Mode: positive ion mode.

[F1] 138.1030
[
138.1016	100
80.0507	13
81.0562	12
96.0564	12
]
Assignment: Peaks explained: 96.0564 C4H6N3+, 80.0507 C5H6N+. Ion C7H12N3+, likely [M+H]+ of C7H11N3; structure open. It comes off at 532 s.
Chance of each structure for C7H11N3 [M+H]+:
- 35% Isaxonine, CC(C)Nc1ncccn1
- 8% 5-methyl-4,5,6,7-tetrahydro-2H-benzotriazole, CC1CCc2n[nH]nc2C1
- 6% 5-cyclopropyl-5-methylpyrazol-3-amine, CC1(C2CC2)C=C(N)N=N1
- 51% other

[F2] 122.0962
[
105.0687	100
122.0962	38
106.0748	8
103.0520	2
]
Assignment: The ion is C8H12N+. Likely class: Benzene and substituted derivatives. It comes off at 337 s.

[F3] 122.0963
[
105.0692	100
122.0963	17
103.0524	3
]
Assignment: The ion is C8H12N+. It comes off at 336 s.

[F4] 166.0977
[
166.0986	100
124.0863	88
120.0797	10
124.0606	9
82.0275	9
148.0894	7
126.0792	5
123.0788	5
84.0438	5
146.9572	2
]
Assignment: Fragment formulas: 124.0863 C6H10N3+, 84.0438 C4H6NO+, 82.0275 C4H4NO+. Ion C8H12N3O+, likely [M+H]+ of C8H11N3O; structure open. It comes off at 477 s.
Chance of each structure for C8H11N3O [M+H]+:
- 7% CC(=O)Nc1cnc(C)nc1C (in silico)
- 7% N-(2,5-dimethylpyrimidin-4-yl)acetamide, CC(=O)Nc1nc(C)ncc1C (in silico)
- 6% N-(4,6-dimethylpyrimidin-2-yl)acetamide, CC(=O)Nc1nc(C)cc(C)n1
- 6% 1-(4,6-dimethyl-1,3,5-triazin-2-yl)propan-2-one, CC(=O)Cc1nc(C)nc(C)n1
- 3% N-(2,6-dimethylpyrimidin-4-yl)acetamide, CC(=O)Nc1cc(C)nc(C)n1 (in silico)
- 71% other

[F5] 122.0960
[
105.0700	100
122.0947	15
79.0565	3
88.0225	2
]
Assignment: The ion is C8H12N+. It comes off at 342 s.

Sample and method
Study organism: Escherichia coli
Instrument: maXis 4G
Study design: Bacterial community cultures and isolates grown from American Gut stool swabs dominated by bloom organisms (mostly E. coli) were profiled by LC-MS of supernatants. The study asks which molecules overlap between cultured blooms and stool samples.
Material: culture supernatant
Extract: solid-phase extraction, methanol eluate
Medium: tryptic soy broth
Project: AMG Bloom Attack
Tags: bacteria, cultures, bloom
MassIVE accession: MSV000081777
